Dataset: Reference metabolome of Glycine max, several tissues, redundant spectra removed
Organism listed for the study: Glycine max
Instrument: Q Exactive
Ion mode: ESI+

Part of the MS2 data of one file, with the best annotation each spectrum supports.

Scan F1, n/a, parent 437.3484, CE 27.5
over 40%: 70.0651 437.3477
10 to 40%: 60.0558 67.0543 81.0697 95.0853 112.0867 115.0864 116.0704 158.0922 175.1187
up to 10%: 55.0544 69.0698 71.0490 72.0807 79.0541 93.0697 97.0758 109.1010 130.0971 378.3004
Ion C24H45N4O3+, likely [M+H]+ of C24H44N4O3; structure open. Confidence 0.98.
Peak assignments: 55.0544 C4H7+; 67.0543 C5H7+; 69.0698 C5H9+; 70.0651 C4H8N+; 71.0490 C4H7O+; 72.0807 C4H10N+; 79.0541 C6H7+; 81.0697 C6H9+; 93.0697 C7H9+; 95.0853 C7H11+; 97.0758 C5H9N2+; 109.1010 C8H13+; 112.0867 C5H10N3+; 115.0864 C5H11N2O+; 116.0704 C5H10NO2+; 130.0971 C5H12N3O+; 158.0922 C6H12N3O2+; 175.1187 C6H15N4O2+; 378.3004 C23H40NO3+ (loss of CH5N3); 437.3477 C24H45N4O3+ (precursor)

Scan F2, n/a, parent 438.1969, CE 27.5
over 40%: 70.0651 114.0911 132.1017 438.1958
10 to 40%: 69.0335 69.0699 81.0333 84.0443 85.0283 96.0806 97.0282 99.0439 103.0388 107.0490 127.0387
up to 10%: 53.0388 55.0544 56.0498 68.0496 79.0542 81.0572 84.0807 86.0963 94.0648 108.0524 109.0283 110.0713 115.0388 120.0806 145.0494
Ion formula probably C18H32NO11+. Confidence 0.61.
Peak assignments: 53.0388 C4H5+; 55.0544 C4H7+; 56.0498 C3H6N+; 68.0496 C4H6N+; 69.0335 C4H5O+; 69.0699 C5H9+; 70.0651 C4H8N+; 79.0542 C6H7+; 81.0333 C5H5O+; 84.0443 C4H6NO+; 84.0807 C5H10N+; 85.0283 C4H5O2+; 86.0963 C5H12N+; 94.0648 C6H8N+; 96.0806 C6H10N+; 97.0282 C5H5O2+; 99.0439 C5H7O2+; 103.0388 C4H7O3+; 107.0490 C7H7O+; 109.0283 C6H5O2+; 114.0911 C6H12NO+; 115.0388 C5H7O3+; 120.0806 C8H10N+; 127.0387 C6H7O3+; 132.1017 C6H14NO2+; 145.0494 C6H9O4+; 438.1958 C18H32NO11+ (precursor)

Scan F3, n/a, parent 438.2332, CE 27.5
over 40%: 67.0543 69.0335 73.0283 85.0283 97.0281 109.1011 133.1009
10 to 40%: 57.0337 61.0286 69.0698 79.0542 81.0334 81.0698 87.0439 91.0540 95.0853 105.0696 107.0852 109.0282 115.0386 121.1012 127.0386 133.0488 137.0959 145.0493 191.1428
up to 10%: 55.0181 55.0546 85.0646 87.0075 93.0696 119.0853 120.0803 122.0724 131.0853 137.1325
Level 3: related to the [M+NH4]+ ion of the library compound, CC1(C)C2CC=C(COC3OC(COC4OCC(O)(CO)C4O)C(O)C(O)C3O)C1C2, with -C2H2 (-26.0157 Da). That gives C19H32O10 ([M+NH4]+). Treat the relationship as a lead only.
Peak assignments: 55.0181 C3H3O+; 55.0546 C4H7+; 57.0337 C3H5O+; 61.0286 C2H5O2+; 67.0543 C5H7+; 69.0335 C4H5O+; 69.0698 C5H9+; 73.0283 C3H5O2+; 79.0542 C6H7+; 81.0334 C5H5O+; 81.0698 C6H9+; 85.0283 C4H5O2+; 87.0439 C4H7O2+; 91.0540 C7H7+; 93.0696 C7H9+; 95.0853 C7H11+; 97.0281 C5H5O2+; 105.0696 C8H9+; 107.0852 C8H11+; 109.0282 C6H5O2+; 109.1011 C8H13+; 115.0386 C5H7O3+; 121.1012 C9H13+; 127.0386 C6H7O3+; 133.0488 C5H9O4+; 133.1009 C10H13+; 137.1325 C10H17+; 145.0493 C6H9O4+
